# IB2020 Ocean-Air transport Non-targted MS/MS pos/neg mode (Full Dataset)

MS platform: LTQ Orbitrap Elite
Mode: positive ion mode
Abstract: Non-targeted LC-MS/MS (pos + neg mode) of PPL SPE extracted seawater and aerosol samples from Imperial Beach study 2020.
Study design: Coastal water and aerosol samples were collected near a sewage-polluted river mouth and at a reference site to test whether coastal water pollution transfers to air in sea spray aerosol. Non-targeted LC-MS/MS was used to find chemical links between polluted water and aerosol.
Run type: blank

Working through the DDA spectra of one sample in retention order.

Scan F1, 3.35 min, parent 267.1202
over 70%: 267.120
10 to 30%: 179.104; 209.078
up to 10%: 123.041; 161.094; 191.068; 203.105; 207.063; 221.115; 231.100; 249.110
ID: Likely formula C12H20O5 ([M+Na]+, ion C12H20NaO5+). (p = 0.91).
Peaks:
  267.120 C12H20NaO5+ (precursor)
  249.110 C12H18NaO4+ loss of H2O
  209.078 C9H14NaO4+ loss of C3H6O
  191.068 C9H12NaO3+ loss of C3H8O2
  179.104 C9H16NaO2+ loss of C3H4O3
  161.094 C9H14NaO+
  123.041 C5H8NaO2+

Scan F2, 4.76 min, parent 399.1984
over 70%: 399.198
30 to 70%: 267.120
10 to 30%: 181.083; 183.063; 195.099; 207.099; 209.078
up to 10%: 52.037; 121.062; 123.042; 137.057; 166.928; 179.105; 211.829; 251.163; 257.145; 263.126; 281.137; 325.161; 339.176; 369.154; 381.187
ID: Likely formula C18H32O8 ([M+Na]+, ion C18H32NaO8+). (p = 0.97).
Peaks:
  399.198 C18H32NaO8+ (precursor)
  381.187 C18H30NaO7+ loss of H2O
  339.176 C16H28NaO6+ loss of C2H4O2
  325.161 C15H26NaO6+ loss of C3H6O2
  281.137 C15H21O5+
  267.120 C12H20NaO5+
  251.163 C15H23O3+
  209.078 C9H14NaO4+
  207.099 C10H16NaO3+
  195.099 C9H16NaO3+
  183.063 C7H12NaO4+
  181.083 C8H14NaO3+
  137.057 C6H10NaO2+
  123.042 C5H8NaO2+
  121.062 C6H10NaO+

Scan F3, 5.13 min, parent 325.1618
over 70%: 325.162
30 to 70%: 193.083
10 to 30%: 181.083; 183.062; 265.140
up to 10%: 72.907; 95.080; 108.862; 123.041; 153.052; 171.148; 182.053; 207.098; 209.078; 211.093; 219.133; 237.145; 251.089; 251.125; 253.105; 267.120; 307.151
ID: Likely formula C15H26O6 ([M+Na]+, ion C15H26NaO6+). (p = 0.90).
Peaks:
  325.162 C15H26NaO6+ (precursor)
  307.151 C15H24NaO5+ loss of H2O
  267.120 C12H20NaO5+ loss of C3H6O
  265.140 C13H22NaO4+ loss of C2H4O2
  251.089 C11H16NaO5+ loss of C4H10O
  237.145 C12H22NaO3+ loss of C3H4O3
  209.078 C9H14NaO4+
  207.098 C10H16NaO3+
  193.083 C9H14NaO3+
  183.062 C7H12NaO4+
  181.083 C8H14NaO3+
  153.052 C6H10NaO3+
  123.041 C5H8NaO2+

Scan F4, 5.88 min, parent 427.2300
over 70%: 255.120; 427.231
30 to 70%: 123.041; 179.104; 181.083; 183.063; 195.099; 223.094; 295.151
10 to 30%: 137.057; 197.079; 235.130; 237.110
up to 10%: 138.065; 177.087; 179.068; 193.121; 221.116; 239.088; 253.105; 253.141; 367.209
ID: Likely formula C20H36O8 ([M+Na]+, ion C20H36NaO8+). (p = 0.94).
Peaks:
  427.231 C20H36NaO8+ (precursor)
  367.209 C18H32NaO6+ loss of C2H4O2
  295.151 C14H24NaO5+
  255.120 C11H20NaO5+
  253.141 C12H22NaO4+
  239.088 C10H16NaO5+
  237.110 C11H18NaO4+
  235.130 C12H20NaO3+
  223.094 C10H16NaO4+
  221.116 C13H17O3+
  195.099 C9H16NaO3+
  183.063 C7H12NaO4+
  181.083 C8H14NaO3+
  179.104 C9H16NaO2+
  179.068 C8H12NaO3+
  177.087 C9H14NaO2+
  137.057 C6H10NaO2+
  123.041 C5H8NaO2+

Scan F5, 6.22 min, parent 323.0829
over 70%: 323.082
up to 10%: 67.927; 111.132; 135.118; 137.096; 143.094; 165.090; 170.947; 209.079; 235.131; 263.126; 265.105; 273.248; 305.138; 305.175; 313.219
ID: No annotation.

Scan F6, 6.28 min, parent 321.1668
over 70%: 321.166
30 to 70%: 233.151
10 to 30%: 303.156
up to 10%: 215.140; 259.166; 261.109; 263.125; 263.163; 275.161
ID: Likely formula C16H26O5 ([M+Na]+, ion C16H26NaO5+). (p = 0.99).
Peaks:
  321.166 C16H26NaO5+ (precursor)
  303.156 C16H24NaO4+ loss of H2O
  275.161 C15H24NaO3+ loss of CH2O2
  263.125 C13H20NaO4+ loss of C3H6O
  259.166 C15H24NaO2+ loss of CH2O3
  233.151 C13H22NaO2+ loss of C3H4O3
Ranked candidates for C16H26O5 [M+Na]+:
  CC1CCC2(C)C(C)C(O)OC3OC4(C)CCC1C32OO4: 0.20
  CC1CCC2C(C)C(O)OC3OC4(C)CCC1C32COO4: 0.05
  CC1CCC2C(C)C(O)OC3OC4(C)CCCC1C32OO4: 0.05
  none of these: 0.70

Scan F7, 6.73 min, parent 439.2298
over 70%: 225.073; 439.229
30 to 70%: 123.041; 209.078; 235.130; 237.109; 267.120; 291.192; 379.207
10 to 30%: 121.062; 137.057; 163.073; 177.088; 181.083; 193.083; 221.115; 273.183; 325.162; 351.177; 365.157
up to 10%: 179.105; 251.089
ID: Likely formula C21H36O8 ([M+Na]+, ion C21H36NaO8+). (p = 0.93).
Peaks:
  439.229 C21H36NaO8+ (precursor)
  379.207 C19H32NaO6+ loss of C2H4O2
  351.177 C17H28NaO6+ loss of C4H8O2
  325.162 C17H25O6+
  291.192 C16H28NaO3+
  273.183 C18H25O2+
  267.120 C12H20NaO5+
  237.109 C11H18NaO4+
  235.130 C12H20NaO3+
  225.073 C9H14NaO5+
  221.115 C11H18NaO3+
  209.078 C9H14NaO4+
  193.083 C9H14NaO3+
  181.083 C8H14NaO3+
  177.088 C9H14NaO2+
  163.073 C8H12NaO2+
  137.057 C6H10NaO2+
  123.041 C5H8NaO2+
  121.062 C6H10NaO+

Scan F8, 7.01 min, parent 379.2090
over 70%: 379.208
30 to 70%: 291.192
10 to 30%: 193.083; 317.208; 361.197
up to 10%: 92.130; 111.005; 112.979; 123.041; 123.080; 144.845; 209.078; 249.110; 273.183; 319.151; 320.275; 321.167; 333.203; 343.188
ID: Likely formula C19H32O6 ([M+Na]+, ion C19H32NaO6+). (p = 0.95).
Peaks:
  379.208 C19H32NaO6+ (precursor)
  361.197 C19H30NaO5+ loss of H2O
  333.203 C18H30NaO4+ loss of CH2O2
  321.167 C16H26NaO5+ loss of C3H6O
  319.151 C16H24NaO5+ loss of C3H8O
  317.208 C18H30NaO3+ loss of CH2O3
  291.192 C16H28NaO3+ loss of C3H4O3
  273.183 C18H25O2+
  249.110 C12H18NaO4+
  209.078 C9H14NaO4+
  193.083 C9H14NaO3+
  123.080 C8H11O+
  123.041 C5H8NaO2+
  111.005 C3H4NaO3+
Ranked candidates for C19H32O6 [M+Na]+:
  CC1CCCC2(C)OC2CCOC(=O)CC(O)C(C)C(=O)C(C)C1O: 0.14
  CC1CCCC2OC2CCOC(=O)CC(O)C(C)(C)C(=O)C(C)C1O: 0.09
  Octalactin A, CC(C)C(O)CC1OC1(C)C(=O)C(C)C1CCC(C)C(O)CC(=O)O1: 0.08
  CCC1OC(=O)CC(O)C(C)C(O)C(C)CC(C)C(=O)C=CC1(C)O (in silico): 0.03
  none of these: 0.66

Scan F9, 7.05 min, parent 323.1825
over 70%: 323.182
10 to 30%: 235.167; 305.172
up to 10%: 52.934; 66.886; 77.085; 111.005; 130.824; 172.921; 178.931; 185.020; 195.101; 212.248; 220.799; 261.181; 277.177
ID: Likely formula C16H28O5 ([M+Na]+, ion C16H28NaO5+). (p = 0.93).
Peaks:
  323.182 C16H28NaO5+ (precursor)
  305.172 C16H26NaO4+ loss of H2O
  277.177 C15H26NaO3+ loss of CH2O2
  261.181 C15H26NaO2+ loss of CH2O3
  235.167 C13H24NaO2+ loss of C3H4O3
  195.101 C11H15O3+
  111.005 C3H4NaO3+

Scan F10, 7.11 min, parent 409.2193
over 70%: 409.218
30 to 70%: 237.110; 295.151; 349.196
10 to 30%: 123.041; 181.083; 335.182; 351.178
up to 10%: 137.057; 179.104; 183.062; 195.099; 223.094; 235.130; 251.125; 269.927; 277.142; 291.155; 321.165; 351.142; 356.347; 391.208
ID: Likely formula C20H34O7 ([M+Na]+, ion C20H34NaO7+). (p = 0.91).
Peaks:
  409.218 C20H34NaO7+ (precursor)
  391.208 C20H32NaO6+ loss of H2O
  349.196 C18H30NaO5+ loss of C2H4O2
  335.182 C17H28NaO5+ loss of C3H6O2
  295.151 C14H24NaO5+
  251.125 C12H20NaO4+
  237.110 C11H18NaO4+
  235.130 C12H20NaO3+
  223.094 C10H16NaO4+
  195.099 C9H16NaO3+
  183.062 C7H12NaO4+
  181.083 C8H14NaO3+
  179.104 C9H16NaO2+
  137.057 C6H10NaO2+
  123.041 C5H8NaO2+

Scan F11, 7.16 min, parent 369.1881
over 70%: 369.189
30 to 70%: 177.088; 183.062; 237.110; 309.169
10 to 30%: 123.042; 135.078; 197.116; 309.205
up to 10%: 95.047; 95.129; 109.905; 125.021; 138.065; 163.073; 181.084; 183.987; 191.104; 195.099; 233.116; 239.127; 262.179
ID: Likely formula C17H30O7 ([M+Na]+, ion C17H30NaO7+). (p = 0.91).
Peaks:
  369.189 C17H30NaO7+ (precursor)
  309.169 C17H25O5+ loss of H5NaO2
  239.127 C13H19O4+
  237.110 C11H18NaO4+
  233.116 C14H17O3+
  197.116 C11H17O3+
  195.099 C9H16NaO3+
  191.104 C10H16NaO2+
  183.062 C7H12NaO4+
  177.088 C9H14NaO2+
  163.073 C8H12NaO2+
  135.078 C7H12NaO+
  125.021 C4H6NaO3+
  123.042 C5H8NaO2+
  95.047 C4H8NaO+

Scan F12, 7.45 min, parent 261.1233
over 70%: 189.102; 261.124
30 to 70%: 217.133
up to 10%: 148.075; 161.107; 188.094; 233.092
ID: Likely formula C14H16N2O3 ([M+H]+, ion C14H17N2O3+). (p = 0.94).
Peaks:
  261.124 C14H17N2O3+ (precursor)
  217.133 C13H17N2O+ loss of CO2
  189.102 C11H13N2O+ loss of C3H4O2
  161.107 C10H13N2+

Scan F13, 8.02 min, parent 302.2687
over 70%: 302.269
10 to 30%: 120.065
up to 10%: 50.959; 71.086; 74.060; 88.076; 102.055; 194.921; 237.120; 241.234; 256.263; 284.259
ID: Likely formula C17H35NO3 ([M+H]+, ion C17H36NO3+). (p = 0.95).
Peaks:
  302.269 C17H36NO3+ (precursor)
  256.263 C16H34NO+ loss of CH2O2
  120.065 C4H10NO3+
  102.055 C4H8NO2+
  88.076 C4H10NO+
  74.060 C3H8NO+
  71.086 C5H11+

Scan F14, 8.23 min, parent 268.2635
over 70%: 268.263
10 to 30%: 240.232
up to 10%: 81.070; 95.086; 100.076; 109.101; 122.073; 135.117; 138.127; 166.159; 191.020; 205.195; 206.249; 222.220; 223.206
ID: The ion is C17H34NO+. (p = 0.98).
Peaks:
  268.263 C17H34NO+ (precursor)
  240.232 C15H30NO+ loss of C2H4
  223.206 C15H27O+ loss of C2H7N
  222.220 C15H28N+ loss of C2H6O
  205.195 C15H25+ loss of C2H9NO
  166.159 C11H20N+
  138.127 C9H16N+
  135.117 C10H15+
  109.101 C8H13+
  100.076 C5H10NO+
  95.086 C7H11+
  81.070 C6H9+

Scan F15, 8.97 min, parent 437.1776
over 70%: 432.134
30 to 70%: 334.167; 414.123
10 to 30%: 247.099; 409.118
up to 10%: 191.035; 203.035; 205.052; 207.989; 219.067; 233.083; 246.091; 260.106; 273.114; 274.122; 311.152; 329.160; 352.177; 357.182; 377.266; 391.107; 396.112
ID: No annotation.

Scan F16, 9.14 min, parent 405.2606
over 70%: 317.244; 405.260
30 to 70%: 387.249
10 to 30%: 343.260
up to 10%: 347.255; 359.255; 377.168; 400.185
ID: Likely formula C22H38O5 ([M+Na]+, ion C22H38NaO5+). (p = 0.97).
Peaks:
  405.260 C22H38NaO5+ (precursor)
  387.249 C22H36NaO4+ loss of H2O
  347.255 C20H36NaO3+ loss of C2H2O2
  343.260 C21H36NaO2+ loss of CH2O3
  317.244 C19H34NaO2+ loss of C3H4O3

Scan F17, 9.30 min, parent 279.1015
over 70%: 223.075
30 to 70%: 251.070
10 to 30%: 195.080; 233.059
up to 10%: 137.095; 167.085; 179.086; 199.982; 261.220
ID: The ion is C18H15O3+. (p = 0.99).
Peaks:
  251.070 C16H11O3+ loss of C2H4
  233.059 C16H9O2+ loss of C2H6O
  223.075 C15H11O2+ loss of C3H4O
  195.080 C14H11O+ loss of C4H4O2
  167.085 C13H11+
